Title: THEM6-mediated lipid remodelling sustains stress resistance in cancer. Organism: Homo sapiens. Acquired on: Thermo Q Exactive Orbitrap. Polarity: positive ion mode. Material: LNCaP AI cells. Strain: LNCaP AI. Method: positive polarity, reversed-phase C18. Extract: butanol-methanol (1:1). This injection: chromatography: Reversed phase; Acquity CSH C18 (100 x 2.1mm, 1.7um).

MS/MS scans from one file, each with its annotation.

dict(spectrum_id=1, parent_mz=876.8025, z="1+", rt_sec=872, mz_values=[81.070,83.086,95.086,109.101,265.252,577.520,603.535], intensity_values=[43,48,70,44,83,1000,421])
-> Level 3: TG 52:2 | C55H102O6 | [M+NH4]+.
Fragment ions: 81.070 C6H9+ | 83.086 C6H11+ | 95.086 C7H11+ | 109.101 C8H13+ | 265.252 C18H33O+ | 577.520 C37H69O4+ | 603.535 C39H71O4+

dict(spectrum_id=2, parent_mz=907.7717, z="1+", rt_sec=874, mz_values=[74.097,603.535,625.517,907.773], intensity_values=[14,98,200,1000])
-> Best ion formula, uncertain: C57H104NaO6+.
Fragment ions: 603.535 C39H71O4+ | 907.773 precursor

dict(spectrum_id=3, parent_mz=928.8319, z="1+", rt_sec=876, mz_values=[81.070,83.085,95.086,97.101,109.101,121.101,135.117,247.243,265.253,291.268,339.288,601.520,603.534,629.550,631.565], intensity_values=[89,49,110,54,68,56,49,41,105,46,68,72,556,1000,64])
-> Level 3: TG 56:4 | C59H106O6 | [M+NH4]+. Only the total of carbons and double bonds is known.
Fragment ions: 81.070 C6H9+ | 83.085 C6H11+ | 95.086 C7H11+ | 97.101 C7H13+ | 109.101 C8H13+ | 121.101 C9H13+ | 135.117 C10H15+ | 247.243 C18H31+ | 265.253 C18H33O+ | 291.268 C20H35O+ | 339.288 C21H39O3+ | 601.520 C39H69O4+ | 603.534 C39H71O4+ | 629.550 C41H73O4+ | 631.565 C41H75O4+

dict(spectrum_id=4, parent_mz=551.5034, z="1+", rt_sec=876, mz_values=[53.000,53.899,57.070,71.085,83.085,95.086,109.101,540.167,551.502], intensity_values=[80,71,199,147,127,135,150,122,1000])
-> Composition C35H67O4+; not identified further.
Fragment ions: 57.070 C4H9+ | 71.085 C5H11+ | 83.085 C6H11+ | 95.086 C7H11+ | 109.101 C8H13+ | 551.502 precursor

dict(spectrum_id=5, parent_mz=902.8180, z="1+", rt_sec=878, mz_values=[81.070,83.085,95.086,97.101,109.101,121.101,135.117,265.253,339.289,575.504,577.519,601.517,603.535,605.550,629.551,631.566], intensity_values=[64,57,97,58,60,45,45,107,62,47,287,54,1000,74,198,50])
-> [M+NH4]+ of TG 54:3, C57H104O6 (rule-based lipid annotation).
Fragment ions: 81.070 C6H9+ | 83.085 C6H11+ | 95.086 C7H11+ | 97.101 C7H13+ | 109.101 C8H13+ | 121.101 C9H13+ | 135.117 C10H15+ | 265.253 C18H33O+ | 339.289 C21H39O3+ | 575.504 C37H67O4+ | 577.519 C37H69O4+ | 601.517 C39H69O4+ | 603.535 C39H71O4+ | 605.550 C39H73O4+ | 629.551 C41H73O4+ | 631.566 C41H75O4+

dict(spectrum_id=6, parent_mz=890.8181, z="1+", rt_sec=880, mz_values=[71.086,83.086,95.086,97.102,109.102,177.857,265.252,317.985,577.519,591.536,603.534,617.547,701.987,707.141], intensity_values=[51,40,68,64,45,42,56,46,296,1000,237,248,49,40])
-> Lipid: TG 53:2 (C56H104O6, [M+NH4]+).
Fragment ions: 71.086 C5H11+ | 83.086 C6H11+ | 95.086 C7H11+ | 97.102 C7H13+ | 109.102 C8H13+ | 265.252 C18H33O+ | 577.519 C37H69O4+ | 591.536 C38H71O4+ | 603.534 C39H71O4+

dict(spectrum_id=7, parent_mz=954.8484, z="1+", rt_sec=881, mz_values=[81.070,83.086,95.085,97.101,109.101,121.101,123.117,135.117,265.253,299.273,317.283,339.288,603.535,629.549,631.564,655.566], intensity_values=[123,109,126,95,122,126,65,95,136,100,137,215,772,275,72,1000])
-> Level 3: TG 58:5 | C61H108O6 | [M+NH4]+.
Fragment ions: 81.070 C6H9+ | 83.086 C6H11+ | 95.085 C7H11+ | 97.101 C7H13+ | 109.101 C8H13+ | 121.101 C9H13+ | 123.117 C9H15+ | 135.117 C10H15+ | 265.253 C18H33O+ | 299.273 C22H35+ | 317.283 C22H37O+ | 339.288 C21H39O3+ | 603.535 C39H71O4+ | 629.549 C41H73O4+ | 655.566 C43H75O4+

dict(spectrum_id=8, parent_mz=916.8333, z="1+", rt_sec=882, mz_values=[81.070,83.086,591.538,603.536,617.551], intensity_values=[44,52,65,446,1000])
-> triacylglycerol; TG 55:3; C58H106O6; [M+NH4]+. Only the total of carbons and double bonds is known.
Fragment ions: 81.070 C6H9+ | 83.086 C6H11+ | 591.538 C38H71O4+ | 603.536 C39H71O4+ | 617.551 C40H73O4+

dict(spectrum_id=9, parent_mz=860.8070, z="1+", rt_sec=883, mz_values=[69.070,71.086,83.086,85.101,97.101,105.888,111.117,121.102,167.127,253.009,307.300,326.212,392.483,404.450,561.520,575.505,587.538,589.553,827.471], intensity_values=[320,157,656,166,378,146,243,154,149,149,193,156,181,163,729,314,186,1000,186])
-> Ion C55H106NO5+, likely [M+NH4]+ of C55H102O5; structure open. Class: Glycerolipids.
Fragment ions: 69.070 C5H9+ | 71.086 C5H11+ | 83.086 C6H11+ | 85.101 C6H13+ | 97.101 C7H13+ | 111.117 C8H15+ | 121.102 C9H13+ | 307.300 C21H39O+ | 575.505 C37H67O4+ | 587.538 C39H71O3+ | 589.553 C39H73O3+

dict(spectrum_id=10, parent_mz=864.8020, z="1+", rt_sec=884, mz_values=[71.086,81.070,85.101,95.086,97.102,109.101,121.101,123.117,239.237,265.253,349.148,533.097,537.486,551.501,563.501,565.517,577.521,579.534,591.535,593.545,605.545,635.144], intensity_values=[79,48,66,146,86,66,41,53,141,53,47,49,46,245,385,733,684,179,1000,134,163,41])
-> [M+NH4]+ of TG 51:1, C54H102O6 (rule-based lipid annotation). Sum composition; the individual chains are not resolved.
Fragment ions: 71.086 C5H11+ | 81.070 C6H9+ | 85.101 C6H13+ | 95.086 C7H11+ | 97.102 C7H13+ | 109.101 C8H13+ | 121.101 C9H13+ | 123.117 C9H15+ | 239.237 C16H31O+ | 265.253 C18H33O+ | 537.486 C34H65O4+ | 565.517 C36H69O4+ | 577.521 C37H69O4+ | 579.534 C37H71O4+ | 591.535 C38H71O4+

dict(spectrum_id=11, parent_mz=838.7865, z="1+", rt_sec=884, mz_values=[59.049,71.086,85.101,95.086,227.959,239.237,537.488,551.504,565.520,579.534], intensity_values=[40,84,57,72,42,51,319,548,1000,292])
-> triacylglycerol; TG 49:0; C52H100O6; [M+NH4]+.
Fragment ions: 59.049 C3H7O+ | 71.086 C5H11+ | 85.101 C6H13+ | 95.086 C7H11+ | 239.237 C16H31O+ | 537.488 C34H65O4+ | 551.504 C35H67O4+ | 565.520 C36H69O4+ | 579.534 C37H71O4+

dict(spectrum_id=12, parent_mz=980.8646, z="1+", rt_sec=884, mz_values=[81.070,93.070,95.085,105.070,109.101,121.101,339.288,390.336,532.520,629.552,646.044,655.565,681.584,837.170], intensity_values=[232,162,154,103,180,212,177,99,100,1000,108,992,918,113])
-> [M+NH4]+ of TG 60:6, C63H110O6 (rule-based lipid annotation).
Fragment ions: 81.070 C6H9+ | 93.070 C7H9+ | 95.085 C7H11+ | 105.070 C8H9+ | 109.101 C8H13+ | 121.101 C9H13+ | 339.288 C21H39O3+ | 390.336 C25H44NO2+ | 629.552 C41H73O4+ | 655.565 C43H75O4+ | 681.584 C45H77O4+
